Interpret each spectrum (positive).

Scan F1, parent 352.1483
msms = [(128.0319, 2, "C3H7NNaO3+"), (223.1080, 1, "C11H15N2O3+"), (247.1055, 1, "C11H16N2NaO3+"), (327.1016, 1), (334.1379, 1, "C14H21N3NaO5+ (loss of H2O)"), (352.1483, 100, "C14H23N3NaO6+ precursor")]
Composition C14H23N3NaO6+; not identified further. Estimated probability 0.97. Energy setting: 10.

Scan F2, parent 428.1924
msms = [(58.0653, 14, "C3H8N+"), (191.1070, 67, "C12H15O2+"), (234.1491, 13, "C14H20NO2+"), (252.1593, 4), (332.7369, 4), (367.1393, 100, "C18H23O8+ (loss of C2H7NO)"), (410.1816, 56, "C20H28NO8+ (loss of H2O)"), (410.2125, 4), (415.4622, 3), (428.1917, 35, "C20H30NO9+ precursor")]
Best ion formula, uncertain: C20H30NO9+. Estimated probability 0.81. Energy setting: 25.

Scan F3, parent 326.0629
msms = [(110.0603, 5, "C6H8NO+"), (139.0326, 4, "C6H7N2S+"), (156.0591, 25, "C6H10N3S+"), (168.0480, 7, "C8H10NOS+"), (174.0156, 7, "C5H8N3S2+"), (200.0490, 18, "C7H10N3O2S+"), (217.0102, 4, "C7H9N2O2S2+"), (266.0595, 3, "C11H12N3O3S+ (loss of C2H4S)"), (282.0729, 6, "C12H16N3OS2+ (loss of CO2)"), (326.0637, 100, "C13H16N3O3S2+ precursor")]
Composition C13H16N3O3S2+; not identified further. Estimated probability 0.99. Energy setting: 15.

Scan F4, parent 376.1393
msms = [(56.9650, 4), (91.0544, 2), (95.0493, 6, "C6H7O+"), (105.0337, 5, "C7H5O+"), (118.0652, 5, "C8H8N+"), (158.0601, 4), (159.0679, 4), (172.0757, 70, "C11H10NO+"), (198.0915, 2), (200.1071, 100, "C13H14NO+")]
Composition C19H22NO7+; not identified further. Estimated probability 0.92. Energy setting: 80.

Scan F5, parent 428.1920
msms = [(58.0653, 31, "C3H8N+"), (59.0685, 6), (123.0442, 7, "C7H7O2+"), (178.2279, 3), (191.1068, 100, "C12H15O2+"), (234.1496, 4), (284.9979, 7), (367.1391, 41, "C18H23O8+ (loss of C2H7NO)"), (410.1816, 7, "C20H28NO8+ (loss of H2O)"), (428.1909, 4, "C20H30NO9+ precursor")]
Best ion formula, uncertain: C20H30NO9+. Estimated probability 0.81. Energy setting: 30.

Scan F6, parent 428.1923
msms = [(58.0653, 3, "C3H8N+"), (105.0337, 1), (123.0443, 2), (191.1070, 12, "C12H15O2+"), (234.1496, 3, "C14H20NO2+"), (252.1595, 3), (367.1394, 25, "C18H23O8+ (loss of C2H7NO)"), (410.1815, 66, "C20H28NO8+ (loss of H2O)"), (428.1920, 100, "C20H30NO9+ precursor")]
C20H30NO9+; most likely C20H29NO9 as [M+H]+. No structure assigned. Estimated probability 0.71. Energy setting: 25.

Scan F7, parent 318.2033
msms = [(86.0967, 43, "C5H12N+"), (173.1287, 23, "C8H17N2O2+"), (201.1237, 100, "C9H17N2O3+"), (205.1186, 84, "C8H17N2O4+"), (233.0218, 20), (234.0201, 30), (236.0234, 15), (278.0452, 47), (296.0560, 18), (318.2073, 22)]
C14H28N3O5+; most likely C14H27N3O5 as [M+H]+. No structure assigned. Estimated probability 1.00. Energy setting: 15.

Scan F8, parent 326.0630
msms = [(110.0602, 3, "C6H8NO+"), (156.0592, 9, "C6H10N3S+"), (168.0480, 2, "C8H10NOS+"), (174.0156, 4, "C5H8N3S2+"), (200.0490, 10, "C7H10N3O2S+"), (217.0102, 2, "C7H9N2O2S2+"), (266.0596, 1, "C11H12N3O3S+ (loss of C2H4S)"), (282.0731, 4, "C12H16N3OS2+ (loss of CO2)"), (308.0524, 1, "C13H14N3O2S2+ (loss of H2O)"), (326.0635, 100, "C13H16N3O3S2+ precursor")]
Composition C13H16N3O3S2+; not identified further. Estimated probability 0.99. Energy setting: 10.

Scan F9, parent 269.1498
msms = [(82.0653, 32, "C5H8N+"), (84.0810, 28, "C5H10N+"), (150.9843, 40), (151.9881, 26), (164.1072, 100, "C10H14NO+"), (181.1338, 32, "C10H17N2O+ (loss of C3H4O3)"), (182.0577, 12, "C9H10O4+•"), (208.0057, 22), (209.0090, 31), (210.0062, 65)]
C13H21N2O4+; most likely C13H20N2O4 as [M+H]+. No structure assigned. Class: Carboxylic acids and derivatives. Estimated probability 0.95. Energy setting: 30.

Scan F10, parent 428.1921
msms = [(58.0653, 16, "C3H8N+"), (59.0685, 2), (191.1069, 62, "C12H15O2+"), (234.1490, 9, "C14H20NO2+"), (251.1819, 2), (252.1593, 5, "C14H22NO3+"), (284.9979, 2), (367.1390, 100, "C18H23O8+ (loss of C2H7NO)"), (410.1812, 57, "C20H28NO8+ (loss of H2O)"), (428.1918, 28, "C20H30NO9+ precursor")]
C20H30NO9+; most likely C20H29NO9 as [M+H]+. No structure assigned. Estimated probability 0.74. Energy setting: 25.

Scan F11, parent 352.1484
msms = [(128.0321, 25, "C3H7NNaO3+"), (219.1107, 4, "C10H16N2NaO2+"), (223.1081, 3, "C11H15N2O3+"), (236.0234, 7), (247.1057, 17, "C11H16N2NaO3+"), (254.0340, 6), (265.1163, 3, "C11H18N2NaO4+ (loss of C3H5NO2)"), (327.1021, 7), (334.1379, 10, "C14H21N3NaO5+ (loss of H2O)"), (352.1485, 100, "C14H23N3NaO6+ precursor")]
C14H23N3NaO6+; most likely C14H23N3O6 as [M+Na]+. No structure assigned. Estimated probability 0.93. Energy setting: 20.

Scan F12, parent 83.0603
msms = [(55.0546, 2), (56.0498, 67, "C3H6N+ (loss of HCN)"), (66.0340, 2), (71.0292, 2), (73.0648, 1), (74.0601, 3), (74.0965, 11), (83.0603, 100, "C4H7N2+ precursor")]
C4H7N2+; most likely C4H6N2 as [M+H]+. No structure assigned. Estimated probability 0.94. Energy setting: 10.
Candidates for C4H6N2 [M+H]+, with the chance of each: Fomepizole, Cc1cn[nH]c1 0.48 | 4-methylimidazole, Cc1cnc[nH]1 0.06 | not listed 0.46

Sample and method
Source given for the study: Homo sapiens
Data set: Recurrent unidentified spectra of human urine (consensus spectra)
